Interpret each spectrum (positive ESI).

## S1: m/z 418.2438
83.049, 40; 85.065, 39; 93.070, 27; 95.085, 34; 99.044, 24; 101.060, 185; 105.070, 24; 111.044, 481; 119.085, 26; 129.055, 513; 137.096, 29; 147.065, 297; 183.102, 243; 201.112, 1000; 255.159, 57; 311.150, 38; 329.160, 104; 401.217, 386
Ion formula C20H36NO8+; adduct and structure open. RT = 589 s.
Assigned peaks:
- 101.060 C5H9O2+
- 111.044 C6H7O2+
- 129.055 C6H9O3+
- 147.065 C6H11O4+
- 183.102 C10H15O3+
- 201.112 C10H17O4+
- 255.159 C14H23O4+
- 329.160 C16H25O7+
- 401.217 C20H33O8+

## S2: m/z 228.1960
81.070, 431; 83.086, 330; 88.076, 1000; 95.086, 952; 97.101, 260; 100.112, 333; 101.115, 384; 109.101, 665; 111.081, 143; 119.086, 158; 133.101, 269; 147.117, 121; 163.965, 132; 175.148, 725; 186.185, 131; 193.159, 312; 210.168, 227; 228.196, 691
Ion formula C13H26NO2+; adduct and structure open. RT = 574 s.
Assigned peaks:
- 81.070 C6H9+
- 83.086 C6H11+
- 88.076 C4H10NO+
- 95.086 C7H11+
- 97.101 C7H13+
- 100.112 C6H14N+
- 109.101 C8H13+
- 111.081 C7H11O+
- 119.086 C9H11+
- 133.101 C10H13+
- 147.117 C11H15+
- 175.148 C13H19+
- 186.185 C11H24NO+
- 193.159 C13H21O+
- 228.196 C13H26NO2+ (precursor)

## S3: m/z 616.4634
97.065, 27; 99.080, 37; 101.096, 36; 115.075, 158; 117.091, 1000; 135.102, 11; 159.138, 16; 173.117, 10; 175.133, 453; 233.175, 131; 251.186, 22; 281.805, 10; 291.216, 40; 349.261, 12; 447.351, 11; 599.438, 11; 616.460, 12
[M+NH4]+ of C30H62O11: PPG (10), CC(O)COC(C)COC(C)COC(C)COC(C)COC(C)COC(C)COC(C)COC(C)COC(C)CO, or an isomer much like it. RT = 548 s.
Assigned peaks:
- 115.075 C6H11O2+
- 117.091 C6H13O2+
- 175.133 C9H19O3+
- 233.175 C12H25O4+
- 291.216 C15H31O5+
- 616.460 C30H66NO11+ (precursor)
Structure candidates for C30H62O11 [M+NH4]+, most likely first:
- PPG (10), CC(O)COC(C)COC(C)COC(C)COC(C)COC(C)COC(C)COC(C)COC(C)COC(C)CO, p=0.48
- CC(O)COC(C)COC(C)COC(C)COC(C)COCC(C)OCC(C)OCC(C)OCC(C)OCC(C)O, p=0.10
- none of these, p=0.42

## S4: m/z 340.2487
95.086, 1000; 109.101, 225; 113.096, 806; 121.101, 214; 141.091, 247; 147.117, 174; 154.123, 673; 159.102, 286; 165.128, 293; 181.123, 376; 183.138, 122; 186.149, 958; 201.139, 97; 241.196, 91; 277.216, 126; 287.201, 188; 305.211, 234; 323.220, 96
Ion formula C19H34NO4+; adduct and structure open. RT = 560 s.
Assigned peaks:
- 95.086 C7H11+
- 109.101 C8H13+
- 113.096 C7H13O+
- 121.101 C9H13+
- 141.091 C8H13O2+
- 147.117 C11H15+
- 154.123 C9H16NO+
- 159.102 C8H15O3+
- 165.128 C11H17O+
- 181.123 C11H17O2+
- 183.138 C11H19O2+
- 186.149 C10H20NO2+
- 241.196 C18H25+
- 277.216 C18H29O2+
- 287.201 C19H27O2+
- 305.211 C19H29O3+

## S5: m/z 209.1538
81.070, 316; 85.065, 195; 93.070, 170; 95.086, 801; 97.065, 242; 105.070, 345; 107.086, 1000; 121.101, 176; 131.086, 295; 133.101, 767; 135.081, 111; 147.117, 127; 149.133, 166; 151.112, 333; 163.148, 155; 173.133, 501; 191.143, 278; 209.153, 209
Ion formula C13H21O2+; adduct and structure open. RT = 542 s.
Assigned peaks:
- 81.070 C6H9+
- 85.065 C5H9O+
- 93.070 C7H9+
- 95.086 C7H11+
- 97.065 C6H9O+
- 105.070 C8H9+
- 107.086 C8H11+
- 121.101 C9H13+
- 131.086 C10H11+
- 133.101 C10H13+
- 135.081 C9H11O+
- 147.117 C11H15+
- 149.133 C11H17+
- 151.112 C10H15O+
- 163.148 C12H19+
- 173.133 C13H17+
- 191.143 C13H19O+
- 209.153 C13H21O2+ (precursor)

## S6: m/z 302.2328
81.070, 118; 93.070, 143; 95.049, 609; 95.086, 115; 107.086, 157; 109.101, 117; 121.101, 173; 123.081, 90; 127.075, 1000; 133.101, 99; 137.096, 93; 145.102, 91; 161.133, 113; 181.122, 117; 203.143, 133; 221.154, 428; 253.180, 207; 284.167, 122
Likely formula C16H28O4 ([M+NH4]+, ion C16H32NO4+). RT = 542 s.
Assigned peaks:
- 81.070 C6H9+
- 93.070 C7H9+
- 95.049 C6H7O+
- 95.086 C7H11+
- 107.086 C8H11+
- 109.101 C8H13+
- 121.101 C9H13+
- 123.081 C8H11O+
- 127.075 C7H11O2+
- 133.101 C10H13+
- 137.096 C9H13O+
- 145.102 C11H13+
- 161.133 C12H17+
- 203.143 C14H19O+
- 221.154 C14H21O2+
- 253.180 C15H25O3+

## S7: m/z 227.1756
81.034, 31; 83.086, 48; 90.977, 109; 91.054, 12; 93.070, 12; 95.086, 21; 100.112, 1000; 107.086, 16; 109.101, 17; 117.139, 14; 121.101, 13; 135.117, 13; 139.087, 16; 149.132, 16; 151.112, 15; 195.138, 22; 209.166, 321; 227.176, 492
Ion formula C12H23N2O2+; adduct and structure open. RT = 557 s.
Assigned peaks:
- 83.086 C6H11+
- 100.112 C6H14N+
- 209.166 C12H21N2O+
- 227.176 C12H23N2O2+ (precursor)

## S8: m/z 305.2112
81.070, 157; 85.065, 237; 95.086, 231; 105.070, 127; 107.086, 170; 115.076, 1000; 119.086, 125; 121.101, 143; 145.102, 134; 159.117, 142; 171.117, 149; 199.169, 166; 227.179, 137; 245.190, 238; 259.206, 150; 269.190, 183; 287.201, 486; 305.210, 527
Ion formula C19H29O3+; adduct and structure open. RT = 581 s.
Assigned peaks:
- 81.070 C6H9+
- 85.065 C5H9O+
- 95.086 C7H11+
- 105.070 C8H9+
- 107.086 C8H11+
- 115.076 C6H11O2+
- 119.086 C9H11+
- 121.101 C9H13+
- 145.102 C11H13+
- 159.117 C12H15+
- 171.117 C13H15+
- 199.169 C12H23O2+
- 227.179 C17H23+
- 245.190 C17H25O+
- 259.206 C18H27O+
- 269.190 C19H25O+
- 287.201 C19H27O2+
- 305.210 C19H29O3+ (precursor)

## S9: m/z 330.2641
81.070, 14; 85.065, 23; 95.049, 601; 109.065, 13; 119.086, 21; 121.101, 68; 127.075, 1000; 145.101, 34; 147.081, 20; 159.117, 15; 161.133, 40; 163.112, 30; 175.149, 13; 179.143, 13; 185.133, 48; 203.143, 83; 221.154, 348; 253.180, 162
Likely formula C18H32O4 ([M+NH4]+, ion C18H36NO4+). RT = 541 s.
Assigned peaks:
- 95.049 C6H7O+
- 121.101 C9H13+
- 127.075 C7H11O2+
- 161.133 C12H17+
- 253.180 C15H25O3+

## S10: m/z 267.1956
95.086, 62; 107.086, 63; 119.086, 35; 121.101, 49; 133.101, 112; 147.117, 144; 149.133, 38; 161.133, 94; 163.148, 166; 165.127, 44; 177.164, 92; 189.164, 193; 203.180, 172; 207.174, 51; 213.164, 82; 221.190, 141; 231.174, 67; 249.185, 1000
Likely formula C16H26O3 ([M+H]+, ion C16H27O3+). RT = 545 s.
Assigned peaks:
- 95.086 C7H11+
- 107.086 C8H11+
- 121.101 C9H13+
- 133.101 C10H13+
- 147.117 C11H15+
- 161.133 C12H17+
- 163.148 C12H19+
- 165.127 C11H17O+
- 177.164 C13H21+
- 189.164 C14H21+
- 203.180 C15H23+
- 207.174 C14H23O+
- 213.164 C16H21+
- 221.190 C15H25O+
- 231.174 C16H23O+
- 249.185 C16H25O2+

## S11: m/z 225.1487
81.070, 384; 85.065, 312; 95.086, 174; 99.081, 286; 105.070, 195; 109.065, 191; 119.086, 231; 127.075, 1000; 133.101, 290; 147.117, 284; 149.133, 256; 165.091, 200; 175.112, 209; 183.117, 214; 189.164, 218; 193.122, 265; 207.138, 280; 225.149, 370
Ion formula C13H21O3+; adduct and structure open. RT = 572 s.
Assigned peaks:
- 81.070 C6H9+
- 85.065 C5H9O+
- 95.086 C7H11+
- 99.081 C6H11O+
- 105.070 C8H9+
- 109.065 C7H9O+
- 119.086 C9H11+
- 127.075 C7H11O2+
- 133.101 C10H13+
- 147.117 C11H15+
- 149.133 C11H17+
- 165.091 C10H13O2+
- 175.112 C12H15O+
- 193.122 C12H17O2+
- 207.138 C13H19O2+
- 225.149 C13H21O3+ (precursor)

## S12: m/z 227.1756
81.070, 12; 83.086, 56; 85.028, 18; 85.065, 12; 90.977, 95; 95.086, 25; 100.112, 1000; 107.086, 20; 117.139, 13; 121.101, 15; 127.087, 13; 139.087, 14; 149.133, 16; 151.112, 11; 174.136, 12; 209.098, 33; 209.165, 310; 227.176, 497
Ion formula C12H23N2O2+; adduct and structure open. RT = 543 s.
Assigned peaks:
- 83.086 C6H11+
- 100.112 C6H14N+
- 209.165 C12H21N2O+
- 227.176 C12H23N2O2+ (precursor)

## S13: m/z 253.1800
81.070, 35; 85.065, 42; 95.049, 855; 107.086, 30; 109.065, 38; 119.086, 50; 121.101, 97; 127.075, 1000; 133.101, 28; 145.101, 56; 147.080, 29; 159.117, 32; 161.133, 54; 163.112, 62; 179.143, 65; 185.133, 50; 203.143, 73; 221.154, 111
Ion formula C15H25O3+; adduct and structure open. RT = 542 s.
Assigned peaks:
- 85.065 C5H9O+
- 95.049 C6H7O+
- 119.086 C9H11+
- 121.101 C9H13+
- 127.075 C7H11O2+
- 161.133 C12H17+
- 163.112 C11H15O+
- 179.143 C12H19O+
- 185.133 C14H17+
- 203.143 C14H19O+
- 221.154 C14H21O2+

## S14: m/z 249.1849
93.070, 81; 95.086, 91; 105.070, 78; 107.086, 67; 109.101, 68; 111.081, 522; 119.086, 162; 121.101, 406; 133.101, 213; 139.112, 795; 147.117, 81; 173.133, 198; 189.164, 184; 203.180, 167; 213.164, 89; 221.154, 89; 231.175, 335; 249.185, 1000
Likely formula C16H24O2 ([M+H]+, ion C16H25O2+). RT = 576 s.
Assigned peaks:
- 93.070 C7H9+
- 95.086 C7H11+
- 105.070 C8H9+
- 107.086 C8H11+
- 109.101 C8H13+
- 111.081 C7H11O+
- 119.086 C9H11+
- 121.101 C9H13+
- 133.101 C10H13+
- 139.112 C9H15O+
- 147.117 C11H15+
- 173.133 C13H17+
- 189.164 C14H21+
- 203.180 C15H23+
- 213.164 C16H21+
- 221.154 C14H21O2+
- 231.175 C16H23O+
- 249.185 C16H25O2+ (precursor)

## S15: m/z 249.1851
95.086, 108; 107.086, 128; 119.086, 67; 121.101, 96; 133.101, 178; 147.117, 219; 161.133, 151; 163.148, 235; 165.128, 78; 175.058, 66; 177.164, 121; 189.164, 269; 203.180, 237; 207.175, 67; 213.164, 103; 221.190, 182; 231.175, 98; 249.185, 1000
Ion formula C16H25O2+; adduct and structure open. RT = 544 s.
Assigned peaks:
- 95.086 C7H11+
- 107.086 C8H11+
- 119.086 C9H11+
- 121.101 C9H13+
- 133.101 C10H13+
- 147.117 C11H15+
- 161.133 C12H17+
- 163.148 C12H19+
- 165.128 C11H17O+
- 177.164 C13H21+
- 189.164 C14H21+
- 203.180 C15H23+
- 207.175 C14H23O+
- 213.164 C16H21+
- 221.190 C15H25O+
- 231.175 C16H23O+
- 249.185 C16H25O2+ (precursor)

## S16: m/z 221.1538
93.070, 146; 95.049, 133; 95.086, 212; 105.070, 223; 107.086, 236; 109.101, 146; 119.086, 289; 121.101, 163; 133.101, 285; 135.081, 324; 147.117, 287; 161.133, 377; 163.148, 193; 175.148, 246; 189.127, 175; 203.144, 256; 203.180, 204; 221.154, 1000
Ion formula C14H21O2+; adduct and structure open. RT = 585 s.
Assigned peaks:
- 93.070 C7H9+
- 95.049 C6H7O+
- 95.086 C7H11+
- 105.070 C8H9+
- 107.086 C8H11+
- 109.101 C8H13+
- 119.086 C9H11+
- 121.101 C9H13+
- 133.101 C10H13+
- 135.081 C9H11O+
- 147.117 C11H15+
- 161.133 C12H17+
- 163.148 C12H19+
- 175.148 C13H19+
- 189.127 C13H17O+
- 203.144 C14H19O+
- 221.154 C14H21O2+ (precursor)

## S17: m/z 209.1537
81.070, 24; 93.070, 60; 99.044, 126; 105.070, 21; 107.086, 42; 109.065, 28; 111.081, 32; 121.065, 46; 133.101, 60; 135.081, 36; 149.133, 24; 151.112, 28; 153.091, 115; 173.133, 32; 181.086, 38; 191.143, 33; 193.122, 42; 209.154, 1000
Ion formula C13H21O2+; adduct and structure open. RT = 558 s.
Assigned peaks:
- 81.070 C6H9+
- 93.070 C7H9+
- 99.044 C5H7O2+
- 105.070 C8H9+
- 107.086 C8H11+
- 109.065 C7H9O+
- 111.081 C7H11O+
- 121.065 C8H9O+
- 133.101 C10H13+
- 135.081 C9H11O+
- 149.133 C11H17+
- 151.112 C10H15O+
- 153.091 C9H13O2+
- 173.133 C13H17+
- 191.143 C13H19O+
- 193.122 C12H17O2+
- 209.154 C13H21O2+ (precursor)

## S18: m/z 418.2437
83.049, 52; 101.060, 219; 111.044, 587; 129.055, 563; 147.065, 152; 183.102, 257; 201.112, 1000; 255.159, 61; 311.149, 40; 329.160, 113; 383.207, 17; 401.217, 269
Ion formula C20H36NO8+; adduct and structure open. RT = 576 s.
Assigned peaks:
- 83.049 C5H7O+
- 101.060 C5H9O2+
- 111.044 C6H7O2+
- 129.055 C6H9O3+
- 147.065 C6H11O4+
- 183.102 C10H15O3+
- 201.112 C10H17O4+
- 255.159 C14H23O4+
- 329.160 C16H25O7+
- 401.217 C20H33O8+

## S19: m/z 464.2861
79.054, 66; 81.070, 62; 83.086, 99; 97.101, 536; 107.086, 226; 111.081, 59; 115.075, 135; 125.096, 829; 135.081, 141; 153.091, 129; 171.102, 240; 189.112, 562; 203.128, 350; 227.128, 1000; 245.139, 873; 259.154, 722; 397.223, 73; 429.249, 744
Likely formula C22H38O9 ([M+NH4]+, ion C22H42NO9+). RT = 558 s.
Assigned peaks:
- 79.054 C6H7+
- 81.070 C6H9+
- 83.086 C6H11+
- 97.101 C7H13+
- 107.086 C8H11+
- 111.081 C7H11O+
- 115.075 C6H11O2+
- 125.096 C8H13O+
- 135.081 C9H11O+
- 153.091 C9H13O2+
- 171.102 C9H15O3+
- 189.112 C9H17O4+
- 203.128 C10H19O4+
- 227.128 C12H19O4+
- 245.139 C12H21O5+
- 259.154 C13H23O5+
- 397.223 C21H33O7+
- 429.249 C22H37O8+
Structure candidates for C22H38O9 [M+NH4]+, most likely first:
- COC(=O)CCCCCCCC(=O)OCC(O)COC(=O)CCCCCCCC(=O)O (in silico), p=0.05
- COC(=O)CCCCCCCC(=O)OC(CO)COC(=O)CCCCCCCC(=O)O (in silico), p=0.04
- COC(=O)CCCCCCCC(=O)OCC(CO)OC(=O)CCCCCCCC(=O)O (in silico), p=0.04
- none of these, p=0.87

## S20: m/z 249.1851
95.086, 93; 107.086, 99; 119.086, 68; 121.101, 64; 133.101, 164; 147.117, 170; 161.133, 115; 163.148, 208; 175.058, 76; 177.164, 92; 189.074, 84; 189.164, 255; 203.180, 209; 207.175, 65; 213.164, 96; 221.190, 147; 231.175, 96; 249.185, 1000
Ion formula C16H25O2+; adduct and structure open. RT = 550 s.
Assigned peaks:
- 95.086 C7H11+
- 107.086 C8H11+
- 119.086 C9H11+
- 121.101 C9H13+
- 133.101 C10H13+
- 147.117 C11H15+
- 161.133 C12H17+
- 163.148 C12H19+
- 177.164 C13H21+
- 189.164 C14H21+
- 203.180 C15H23+
- 207.175 C14H23O+
- 213.164 C16H21+
- 221.190 C15H25O+
- 231.175 C16H23O+
- 249.185 C16H25O2+ (precursor)

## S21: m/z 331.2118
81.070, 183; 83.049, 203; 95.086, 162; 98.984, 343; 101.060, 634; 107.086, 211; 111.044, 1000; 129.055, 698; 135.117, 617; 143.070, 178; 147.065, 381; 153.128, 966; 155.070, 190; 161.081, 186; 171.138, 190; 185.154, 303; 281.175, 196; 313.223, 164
Likely formula C17H30O6 ([M+H]+, ion C17H31O6+). RT = 592 s.
Assigned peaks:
- 81.070 C6H9+
- 83.049 C5H7O+
- 95.086 C7H11+
- 101.060 C5H9O2+
- 107.086 C8H11+
- 111.044 C6H7O2+
- 129.055 C6H9O3+
- 135.117 C10H15+
- 143.070 C7H11O3+
- 147.065 C6H11O4+
- 153.128 C10H17O+
- 155.070 C8H11O3+
- 161.081 C7H13O4+
- 171.138 C10H19O2+
- 185.154 C11H21O2+
- 281.175 C16H25O4+

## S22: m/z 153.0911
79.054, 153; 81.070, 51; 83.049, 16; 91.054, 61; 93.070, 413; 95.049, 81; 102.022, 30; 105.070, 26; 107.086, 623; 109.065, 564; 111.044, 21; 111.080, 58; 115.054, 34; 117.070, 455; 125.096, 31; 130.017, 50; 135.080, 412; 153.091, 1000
Ion formula C9H13O2+; adduct and structure open. RT = 549 s.
Assigned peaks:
- 79.054 C6H7+
- 81.070 C6H9+
- 91.054 C7H7+
- 93.070 C7H9+
- 95.049 C6H7O+
- 105.070 C8H9+
- 107.086 C8H11+
- 109.065 C7H9O+
- 111.080 C7H11O+
- 117.070 C9H9+
- 125.096 C8H13O+
- 135.080 C9H11O+
- 153.091 C9H13O2+ (precursor)

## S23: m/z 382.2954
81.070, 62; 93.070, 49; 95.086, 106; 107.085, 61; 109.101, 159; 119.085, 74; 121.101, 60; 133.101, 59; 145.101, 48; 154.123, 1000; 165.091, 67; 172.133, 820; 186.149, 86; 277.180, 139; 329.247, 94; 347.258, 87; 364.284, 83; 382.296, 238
Ion formula C22H40NO4+; adduct and structure open. RT = 592 s.
Assigned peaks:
- 81.070 C6H9+
- 93.070 C7H9+
- 95.086 C7H11+
- 107.085 C8H11+
- 109.101 C8H13+
- 119.085 C9H11+
- 121.101 C9H13+
- 133.101 C10H13+
- 145.101 C11H13+
- 154.123 C9H16NO+
- 165.091 C10H13O2+
- 172.133 C9H18NO2+
- 186.149 C10H20NO2+
- 329.247 C22H33O2+
- 347.258 C22H35O3+
- 364.284 C22H38NO3+
- 382.296 C22H40NO4+ (precursor)

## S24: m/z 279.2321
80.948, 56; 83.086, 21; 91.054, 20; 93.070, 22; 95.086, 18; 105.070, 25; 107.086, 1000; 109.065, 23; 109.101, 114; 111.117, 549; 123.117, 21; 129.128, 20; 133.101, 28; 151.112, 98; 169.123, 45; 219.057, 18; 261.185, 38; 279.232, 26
Ion formula C18H31O2+; adduct and structure open. RT = 544 s.
Assigned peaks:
- 107.086 C8H11+
- 109.101 C8H13+
- 111.117 C8H15+
- 151.112 C10H15O+
- 169.123 C10H17O2+
- 279.232 C18H31O2+ (precursor)

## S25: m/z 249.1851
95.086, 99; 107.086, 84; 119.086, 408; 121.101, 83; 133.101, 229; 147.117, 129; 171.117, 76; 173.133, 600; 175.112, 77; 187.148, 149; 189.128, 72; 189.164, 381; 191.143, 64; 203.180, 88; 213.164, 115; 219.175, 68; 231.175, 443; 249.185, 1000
Ion formula C16H25O2+; adduct and structure open. RT = 587 s.
Assigned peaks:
- 95.086 C7H11+
- 107.086 C8H11+
- 119.086 C9H11+
- 121.101 C9H13+
- 133.101 C10H13+
- 147.117 C11H15+
- 171.117 C13H15+
- 173.133 C13H17+
- 175.112 C12H15O+
- 187.148 C14H19+
- 189.128 C13H17O+
- 189.164 C14H21+
- 191.143 C13H19O+
- 203.180 C15H23+
- 213.164 C16H21+
- 219.175 C15H23O+
- 231.175 C16H23O+
- 249.185 C16H25O2+ (precursor)

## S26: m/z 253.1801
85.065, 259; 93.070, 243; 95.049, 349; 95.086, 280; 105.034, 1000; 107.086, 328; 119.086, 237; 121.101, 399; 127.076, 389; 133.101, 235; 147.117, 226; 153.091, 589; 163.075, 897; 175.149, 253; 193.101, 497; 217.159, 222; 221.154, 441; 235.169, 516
Ion formula C15H25O3+; adduct and structure open. RT = 561 s.
Assigned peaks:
- 85.065 C5H9O+
- 93.070 C7H9+
- 95.049 C6H7O+
- 95.086 C7H11+
- 105.034 C7H5O+
- 107.086 C8H11+
- 119.086 C9H11+
- 121.101 C9H13+
- 127.076 C7H11O2+
- 133.101 C10H13+
- 147.117 C11H15+
- 153.091 C9H13O2+
- 175.149 C13H19+
- 217.159 C15H21O+
- 221.154 C14H21O2+
- 235.169 C15H23O2+

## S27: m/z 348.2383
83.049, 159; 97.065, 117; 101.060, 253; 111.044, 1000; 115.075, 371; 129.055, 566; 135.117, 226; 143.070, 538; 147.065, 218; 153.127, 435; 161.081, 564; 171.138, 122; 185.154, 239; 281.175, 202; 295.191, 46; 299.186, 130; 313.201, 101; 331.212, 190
Likely formula C17H30O6 ([M+NH4]+, ion C17H34NO6+). RT = 585 s.
Assigned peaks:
- 83.049 C5H7O+
- 97.065 C6H9O+
- 101.060 C5H9O2+
- 111.044 C6H7O2+
- 115.075 C6H11O2+
- 129.055 C6H9O3+
- 135.117 C10H15+
- 143.070 C7H11O3+
- 147.065 C6H11O4+
- 153.127 C10H17O+
- 161.081 C7H13O4+
- 171.138 C10H19O2+
- 185.154 C11H21O2+
- 281.175 C16H25O4+
- 295.191 C17H27O4+
- 299.186 C16H27O5+
- 313.201 C17H29O5+
- 331.212 C17H31O6+

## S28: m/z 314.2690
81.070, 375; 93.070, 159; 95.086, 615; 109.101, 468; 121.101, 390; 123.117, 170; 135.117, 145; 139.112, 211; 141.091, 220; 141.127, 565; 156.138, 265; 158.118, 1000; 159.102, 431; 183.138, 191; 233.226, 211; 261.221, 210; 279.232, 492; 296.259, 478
Ion formula C18H36NO3+; adduct and structure open. RT = 582 s.
Assigned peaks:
- 81.070 C6H9+
- 93.070 C7H9+
- 95.086 C7H11+
- 109.101 C8H13+
- 121.101 C9H13+
- 123.117 C9H15+
- 135.117 C10H15+
- 139.112 C9H15O+
- 141.091 C8H13O2+
- 141.127 C9H17O+
- 156.138 C9H18NO+
- 158.118 C8H16NO2+
- 159.102 C8H15O3+
- 183.138 C11H19O2+
- 233.226 C17H29+
- 261.221 C18H29O+
- 279.232 C18H31O2+
- 296.259 C18H34NO2+

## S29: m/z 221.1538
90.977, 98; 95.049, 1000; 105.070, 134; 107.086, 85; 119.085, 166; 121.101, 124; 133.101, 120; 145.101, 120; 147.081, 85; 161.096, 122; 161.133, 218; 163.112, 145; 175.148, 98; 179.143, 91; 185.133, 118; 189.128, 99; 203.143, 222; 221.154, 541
Ion formula C14H21O2+; adduct and structure open. RT = 544 s.
Assigned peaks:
- 95.049 C6H7O+
- 105.070 C8H9+
- 107.086 C8H11+
- 119.085 C9H11+
- 121.101 C9H13+
- 133.101 C10H13+
- 145.101 C11H13+
- 147.081 C10H11O+
- 161.096 C11H13O+
- 161.133 C12H17+
- 163.112 C11H15O+
- 175.148 C13H19+
- 179.143 C12H19O+
- 185.133 C14H17+
- 189.128 C13H17O+
- 203.143 C14H19O+
- 221.154 C14H21O2+ (precursor)

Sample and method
Source given for the study: environmental samples
Mass spectrometer: Q Exactive
Study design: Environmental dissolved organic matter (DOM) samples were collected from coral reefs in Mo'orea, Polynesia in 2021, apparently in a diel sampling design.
Material: reef water dissolved organic matter
Setting: coral reef
Dataset: Moorea2021 Diel PearlJam Recharge
